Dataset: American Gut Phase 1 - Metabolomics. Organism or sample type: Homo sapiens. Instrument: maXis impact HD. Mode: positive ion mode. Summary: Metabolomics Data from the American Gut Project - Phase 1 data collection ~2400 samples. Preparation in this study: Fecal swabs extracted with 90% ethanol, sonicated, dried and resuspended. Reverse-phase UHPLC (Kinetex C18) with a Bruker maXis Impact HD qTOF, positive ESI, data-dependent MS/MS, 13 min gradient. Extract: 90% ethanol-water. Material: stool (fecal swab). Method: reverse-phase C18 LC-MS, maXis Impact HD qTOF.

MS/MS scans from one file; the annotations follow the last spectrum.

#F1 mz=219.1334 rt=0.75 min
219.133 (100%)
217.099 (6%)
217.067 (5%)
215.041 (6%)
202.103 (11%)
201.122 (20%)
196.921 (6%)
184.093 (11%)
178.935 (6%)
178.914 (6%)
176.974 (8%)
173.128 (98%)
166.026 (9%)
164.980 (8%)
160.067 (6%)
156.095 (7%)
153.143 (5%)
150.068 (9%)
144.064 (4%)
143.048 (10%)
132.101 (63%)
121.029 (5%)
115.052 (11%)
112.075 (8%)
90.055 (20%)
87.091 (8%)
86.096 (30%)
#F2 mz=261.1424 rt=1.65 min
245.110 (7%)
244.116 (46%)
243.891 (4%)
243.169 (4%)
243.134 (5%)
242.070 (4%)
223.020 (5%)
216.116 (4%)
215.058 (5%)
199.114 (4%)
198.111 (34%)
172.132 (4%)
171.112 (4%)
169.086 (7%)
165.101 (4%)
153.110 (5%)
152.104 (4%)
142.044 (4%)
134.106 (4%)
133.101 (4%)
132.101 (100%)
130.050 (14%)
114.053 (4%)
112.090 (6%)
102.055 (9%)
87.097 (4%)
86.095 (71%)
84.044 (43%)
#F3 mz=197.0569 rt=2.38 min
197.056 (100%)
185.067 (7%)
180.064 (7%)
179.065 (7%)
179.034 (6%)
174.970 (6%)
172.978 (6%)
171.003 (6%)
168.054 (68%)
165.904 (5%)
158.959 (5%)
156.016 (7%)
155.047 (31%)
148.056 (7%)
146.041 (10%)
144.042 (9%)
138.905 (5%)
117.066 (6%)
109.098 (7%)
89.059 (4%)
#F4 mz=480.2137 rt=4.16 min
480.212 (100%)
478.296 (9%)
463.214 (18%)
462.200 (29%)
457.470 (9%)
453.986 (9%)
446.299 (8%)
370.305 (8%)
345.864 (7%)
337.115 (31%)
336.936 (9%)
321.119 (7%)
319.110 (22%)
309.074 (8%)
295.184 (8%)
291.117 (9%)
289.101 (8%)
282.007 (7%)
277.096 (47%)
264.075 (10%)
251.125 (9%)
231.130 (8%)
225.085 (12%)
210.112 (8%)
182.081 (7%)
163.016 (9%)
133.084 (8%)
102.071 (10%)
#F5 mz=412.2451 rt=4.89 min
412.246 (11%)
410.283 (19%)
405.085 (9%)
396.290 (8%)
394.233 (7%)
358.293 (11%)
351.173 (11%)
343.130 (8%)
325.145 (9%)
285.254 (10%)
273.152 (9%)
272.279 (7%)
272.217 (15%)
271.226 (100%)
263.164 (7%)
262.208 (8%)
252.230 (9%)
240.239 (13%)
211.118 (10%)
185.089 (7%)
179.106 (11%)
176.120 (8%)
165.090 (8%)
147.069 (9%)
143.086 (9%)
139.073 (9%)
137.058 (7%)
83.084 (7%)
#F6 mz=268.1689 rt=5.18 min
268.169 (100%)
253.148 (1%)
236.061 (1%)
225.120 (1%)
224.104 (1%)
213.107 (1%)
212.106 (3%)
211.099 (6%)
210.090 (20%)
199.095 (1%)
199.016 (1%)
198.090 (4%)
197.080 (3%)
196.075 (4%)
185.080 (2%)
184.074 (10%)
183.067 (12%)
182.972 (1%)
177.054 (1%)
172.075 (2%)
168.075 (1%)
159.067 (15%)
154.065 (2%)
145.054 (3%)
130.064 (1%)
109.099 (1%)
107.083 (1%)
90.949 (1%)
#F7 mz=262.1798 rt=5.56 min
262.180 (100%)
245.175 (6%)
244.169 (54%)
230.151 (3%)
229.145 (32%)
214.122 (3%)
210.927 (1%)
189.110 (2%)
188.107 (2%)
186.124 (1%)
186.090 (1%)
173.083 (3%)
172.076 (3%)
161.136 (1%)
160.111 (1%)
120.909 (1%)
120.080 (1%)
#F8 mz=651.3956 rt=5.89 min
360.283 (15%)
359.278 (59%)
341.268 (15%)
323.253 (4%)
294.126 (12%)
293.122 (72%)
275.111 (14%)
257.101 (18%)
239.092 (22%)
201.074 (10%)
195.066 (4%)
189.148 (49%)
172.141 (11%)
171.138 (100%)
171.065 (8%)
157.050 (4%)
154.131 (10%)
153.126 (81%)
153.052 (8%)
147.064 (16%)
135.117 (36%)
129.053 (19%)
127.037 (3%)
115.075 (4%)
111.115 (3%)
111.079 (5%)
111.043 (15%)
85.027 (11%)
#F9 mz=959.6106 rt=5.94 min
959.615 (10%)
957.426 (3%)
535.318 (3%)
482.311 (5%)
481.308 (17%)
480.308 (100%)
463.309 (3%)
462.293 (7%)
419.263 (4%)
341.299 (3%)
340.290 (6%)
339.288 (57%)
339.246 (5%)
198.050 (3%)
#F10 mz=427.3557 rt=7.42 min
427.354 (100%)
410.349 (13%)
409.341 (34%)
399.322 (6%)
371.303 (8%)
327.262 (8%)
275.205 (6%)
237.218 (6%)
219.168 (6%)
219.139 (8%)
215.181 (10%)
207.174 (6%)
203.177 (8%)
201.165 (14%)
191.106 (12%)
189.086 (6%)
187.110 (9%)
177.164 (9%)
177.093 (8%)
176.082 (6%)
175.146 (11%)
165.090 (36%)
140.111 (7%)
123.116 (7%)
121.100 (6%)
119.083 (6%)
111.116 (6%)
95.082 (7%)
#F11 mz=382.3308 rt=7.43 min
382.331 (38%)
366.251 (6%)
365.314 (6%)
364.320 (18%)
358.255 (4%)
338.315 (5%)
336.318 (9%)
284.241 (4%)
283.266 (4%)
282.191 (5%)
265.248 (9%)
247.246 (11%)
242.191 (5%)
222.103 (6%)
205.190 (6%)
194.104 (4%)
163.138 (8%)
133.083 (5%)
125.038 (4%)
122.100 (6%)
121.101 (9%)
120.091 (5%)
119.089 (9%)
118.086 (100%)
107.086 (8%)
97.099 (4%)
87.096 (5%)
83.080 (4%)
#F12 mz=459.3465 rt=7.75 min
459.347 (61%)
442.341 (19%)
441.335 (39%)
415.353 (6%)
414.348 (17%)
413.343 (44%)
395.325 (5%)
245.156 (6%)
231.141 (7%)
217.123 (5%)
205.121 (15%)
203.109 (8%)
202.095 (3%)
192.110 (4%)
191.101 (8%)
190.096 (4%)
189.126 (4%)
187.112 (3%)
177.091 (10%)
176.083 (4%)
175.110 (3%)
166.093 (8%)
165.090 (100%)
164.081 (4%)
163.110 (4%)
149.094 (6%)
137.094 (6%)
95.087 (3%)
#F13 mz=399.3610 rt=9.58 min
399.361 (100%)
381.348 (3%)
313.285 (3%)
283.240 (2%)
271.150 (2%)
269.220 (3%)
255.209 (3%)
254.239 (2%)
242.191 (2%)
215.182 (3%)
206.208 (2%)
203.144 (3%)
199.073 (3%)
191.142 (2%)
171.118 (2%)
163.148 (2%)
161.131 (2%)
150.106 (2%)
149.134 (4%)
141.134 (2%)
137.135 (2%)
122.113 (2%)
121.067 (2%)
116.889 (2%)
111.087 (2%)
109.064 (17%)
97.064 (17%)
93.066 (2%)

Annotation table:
F1 (219.1334): Fragment formulas: 173.128 C8H17N2O2+, 132.101 C6H14NO2+. Ion C9H19N2O4+, likely [M+H]+ of C9H18N2O4; structure open. Likely class: Carboxylic acids and derivatives. Estimated probability 0.93.
Possible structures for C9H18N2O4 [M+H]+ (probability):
  Serylleucine, CC(C)CC(NC(=O)C(N)CO)C(=O)O (0.20)
  CC(C)CC(NC(=O)C(O)CN)C(=O)O (0.11)
  something else (0.69)
F2 (261.1424): [M+H]+ of C11H20N2O5. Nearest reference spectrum gamma-Glutamylleucine, CC(C)CC(N=C(O)CCC(N)C(=O)O)C(=O)O; the fit is partial, so an isomer is as likely.
F3 (197.0569): The ion is C11H10NaO2+. Another ion of the same compound would help confirm this. Estimated probability 0.90.
F4 (480.2137): Ion C24H27FN7O3+; neutral C24H26FN7O3, RDBE 15; structure open.
F5 (412.2451): LPE 13:0, C18H38NO7P, [M+H]+; lysophosphatidylethanolamine by its class-specific fragments. Branching and the place of the chain on the backbone are not determined.
F6 (268.1689): Level 4: C18H21NO | [M+H]+.
F7 (262.1798): Ion C16H24NO2+, likely [M+H]+ of C16H23NO2; structure open.
F8 (651.3956): Ion C32H59O13+, likely [M+H]+ of C32H58O13; structure open. Likely class: Fatty Acyls.
Possible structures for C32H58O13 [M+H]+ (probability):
  Rha-Rha-C10-C10, CCCCCCCC(CC(=O)O)OC(=O)CC(CCCCCCC)OC1OC(C)C(O)C(O)C1OC1OC(C)C(O)C(O)C1O (0.49)
  CCCCCCCC(CC(=O)O)OC(=O)CC(CCCCCCC)OC1OC(C)C(O)C(OC2OC(C)C(O)C(O)C2O)C1O (0.08)
  something else (0.43)
F9 (959.6106): The ion is C46H93N2O14P2+. Likely class: Glycerophospholipids. Estimated probability 0.97.
F10 (427.3557): The ion is C29H47O2+.
F11 (382.3308): Ion C23H44NO3+, likely [M+H]+ of C23H43NO3; structure open. Likely class: Carboxylic acids and derivatives.
F12 (459.3465): The ion is C29H47O4+.
Possible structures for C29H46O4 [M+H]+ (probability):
  CC(=CCCC(C)CCCC(C)CCCC1(C)CCc2c(C)c(O)c(C)c(C)c2O1)C(=O)O (in silico) (0.14)
  Cc1c(C)c2c(c(C=O)c1O)CCC(C)(C(=O)CCC(C)CCCC(C)CCCC(C)C)O2 (0.10)
  something else (0.76)
F13 (399.3610): The ion is C28H47O+.
Possible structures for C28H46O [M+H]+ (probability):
  CCC(C)CCCC(C)C1CCC2C3CCC4=CC(=O)CCC4(C)C3CCC12C (0.33)
  CC(C)CCCC(C)C1CCC2C3C(C)CC4=CC(=O)CCC4(C)C3CCC12C (0.07)
  CCC(CCCC(C)C)C1CCC2C3CCC4=CC(=O)CCC4(C)C3CCC12C (0.06)
  campest-4-en-3-one, CC(C)C(C)CCC(C)C1CCC2C3CCC4=CC(=O)CCC4(C)C3CCC12C (0.06)
  something else (0.48)
